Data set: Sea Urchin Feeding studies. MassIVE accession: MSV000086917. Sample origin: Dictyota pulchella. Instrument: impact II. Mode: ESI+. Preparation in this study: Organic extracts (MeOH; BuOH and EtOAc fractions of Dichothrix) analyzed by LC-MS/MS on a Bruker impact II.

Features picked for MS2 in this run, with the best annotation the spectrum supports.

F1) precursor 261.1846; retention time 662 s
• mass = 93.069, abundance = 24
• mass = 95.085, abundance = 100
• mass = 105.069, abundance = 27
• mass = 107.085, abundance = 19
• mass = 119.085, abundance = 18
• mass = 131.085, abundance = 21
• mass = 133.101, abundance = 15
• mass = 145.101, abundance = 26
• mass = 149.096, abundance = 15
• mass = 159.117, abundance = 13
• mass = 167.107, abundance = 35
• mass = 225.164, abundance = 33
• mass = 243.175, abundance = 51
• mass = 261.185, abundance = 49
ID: Ion formula C17H25O2+; adduct and structure open. (p = 0.98).
Peaks:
- m/z 261.185 C17H25O2+ (precursor)
- m/z 225.164 C17H21+
- m/z 167.107 C10H15O2+
- m/z 149.096 C10H13O+
- m/z 119.085 C9H11+
- m/z 107.085 C8H11+
- m/z 105.069 C8H9+
- m/z 95.085 C7H11+
- m/z 93.069 C7H9+

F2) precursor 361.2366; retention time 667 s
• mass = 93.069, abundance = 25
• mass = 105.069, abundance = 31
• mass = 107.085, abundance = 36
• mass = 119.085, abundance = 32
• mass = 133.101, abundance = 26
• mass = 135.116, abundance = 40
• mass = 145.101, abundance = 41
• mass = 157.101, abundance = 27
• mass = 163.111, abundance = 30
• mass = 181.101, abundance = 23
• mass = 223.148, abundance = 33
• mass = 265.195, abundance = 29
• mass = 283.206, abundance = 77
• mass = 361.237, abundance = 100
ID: Ion formula C22H33O4+; adduct and structure open. (p = 1.00).
Peaks:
- m/z 361.237 C22H33O4+ (precursor)
- m/z 283.206 C20H27O+
- m/z 265.195 C20H25+
- m/z 181.101 C14H13+
- m/z 163.111 C11H15O+
- m/z 119.085 C9H11+
- m/z 107.085 C8H11+
- m/z 105.069 C8H9+
- m/z 93.069 C7H9+

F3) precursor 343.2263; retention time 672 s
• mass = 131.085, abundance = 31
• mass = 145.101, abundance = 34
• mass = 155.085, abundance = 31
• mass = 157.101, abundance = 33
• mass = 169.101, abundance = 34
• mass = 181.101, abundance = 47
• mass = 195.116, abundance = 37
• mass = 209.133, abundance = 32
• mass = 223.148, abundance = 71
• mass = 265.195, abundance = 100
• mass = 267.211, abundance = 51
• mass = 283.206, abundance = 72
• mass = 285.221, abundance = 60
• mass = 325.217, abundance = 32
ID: Ion formula C22H31O3+; adduct and structure open. (p = 1.00).
Peaks:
- m/z 325.217 C22H29O2+
- m/z 285.221 C20H29O+
- m/z 267.211 C20H27+
- m/z 265.195 C20H25+
- m/z 223.148 C17H19+
- m/z 209.133 C16H17+
- m/z 195.116 C15H15+
- m/z 181.101 C14H13+
- m/z 155.085 C12H11+

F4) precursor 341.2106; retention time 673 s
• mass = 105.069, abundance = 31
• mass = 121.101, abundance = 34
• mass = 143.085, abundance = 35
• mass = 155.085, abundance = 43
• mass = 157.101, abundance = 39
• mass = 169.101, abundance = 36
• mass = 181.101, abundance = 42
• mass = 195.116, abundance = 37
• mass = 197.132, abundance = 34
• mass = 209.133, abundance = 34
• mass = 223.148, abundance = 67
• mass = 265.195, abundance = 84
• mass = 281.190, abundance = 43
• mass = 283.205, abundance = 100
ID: Ion formula C22H29O3+; adduct and structure open. (p = 0.99).
Peaks:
- m/z 283.205 C20H27O+
- m/z 281.190 C20H25O+
- m/z 265.195 C20H25+
- m/z 223.148 C17H19+
- m/z 209.133 C16H17+
- m/z 195.116 C15H15+
- m/z 181.101 C14H13+
- m/z 155.085 C12H11+
- m/z 143.085 C11H11+
- m/z 105.069 C8H9+

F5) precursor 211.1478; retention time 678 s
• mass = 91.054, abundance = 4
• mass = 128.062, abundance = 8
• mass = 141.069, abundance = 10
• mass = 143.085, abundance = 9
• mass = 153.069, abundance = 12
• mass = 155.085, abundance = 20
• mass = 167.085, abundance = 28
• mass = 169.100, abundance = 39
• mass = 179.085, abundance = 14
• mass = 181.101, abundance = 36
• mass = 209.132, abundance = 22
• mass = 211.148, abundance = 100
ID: Ion formula C16H19+; adduct and structure open. (p = 0.97).
Peaks:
- m/z 181.101 C14H13+
- m/z 167.085 C13H11+
- m/z 155.085 C12H11+
- m/z 153.069 C12H9+
- m/z 143.085 C11H11+
- m/z 141.069 C11H9+
- m/z 128.062 C10H8+•
- m/z 91.054 C7H7+

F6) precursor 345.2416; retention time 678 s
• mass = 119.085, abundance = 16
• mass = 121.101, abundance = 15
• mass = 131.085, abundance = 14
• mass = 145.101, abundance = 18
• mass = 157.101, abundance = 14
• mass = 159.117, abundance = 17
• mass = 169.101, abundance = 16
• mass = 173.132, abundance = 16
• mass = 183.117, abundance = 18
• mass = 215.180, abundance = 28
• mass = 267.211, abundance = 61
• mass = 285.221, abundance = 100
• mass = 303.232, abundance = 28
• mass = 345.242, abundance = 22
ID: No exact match. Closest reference: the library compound, COC(=O)C1(C)CCCC2(C)C3CCC4CC3(CCC12)CC4C(=O)O ([M+H-H2O]+ 331.2268), shifted by +14.0157 (+CH2). 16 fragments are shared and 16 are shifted. That gives C22H33O3+. Treat the relationship as a lead only.
Peaks:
- m/z 345.242 C22H33O3+ (precursor)
- m/z 285.221 C20H29O+
- m/z 267.211 C20H27+
- m/z 119.085 C9H11+

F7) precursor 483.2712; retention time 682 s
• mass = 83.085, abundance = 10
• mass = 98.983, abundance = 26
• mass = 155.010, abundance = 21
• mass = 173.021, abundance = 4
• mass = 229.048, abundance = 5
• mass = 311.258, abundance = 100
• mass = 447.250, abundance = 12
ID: C22H44O9P+; most likely C22H43O9P as [M+H]+. No structure assigned. (p = 0.97).
Peaks:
- m/z 447.250 C22H40O7P+
- m/z 311.258 C19H35O3+
- m/z 173.021 C3H10O6P+
- m/z 155.010 C3H8O5P+
- m/z 98.983 H4O4P+
- m/z 83.085 C6H11+

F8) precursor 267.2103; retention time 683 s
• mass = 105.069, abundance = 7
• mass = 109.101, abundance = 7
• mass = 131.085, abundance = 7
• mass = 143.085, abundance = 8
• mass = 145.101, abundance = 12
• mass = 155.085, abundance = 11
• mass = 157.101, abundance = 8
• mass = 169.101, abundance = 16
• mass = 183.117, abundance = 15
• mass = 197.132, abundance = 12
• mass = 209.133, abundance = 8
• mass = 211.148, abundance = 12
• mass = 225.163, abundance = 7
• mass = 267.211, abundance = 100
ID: Ion formula C20H27+; adduct and structure open. (p = 1.00).
Peaks:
- m/z 267.211 C20H27+ (precursor)
- m/z 225.163 C17H21+
- m/z 209.133 C16H17+
- m/z 155.085 C12H11+
- m/z 143.085 C11H11+
- m/z 109.101 C8H13+
- m/z 105.069 C8H9+
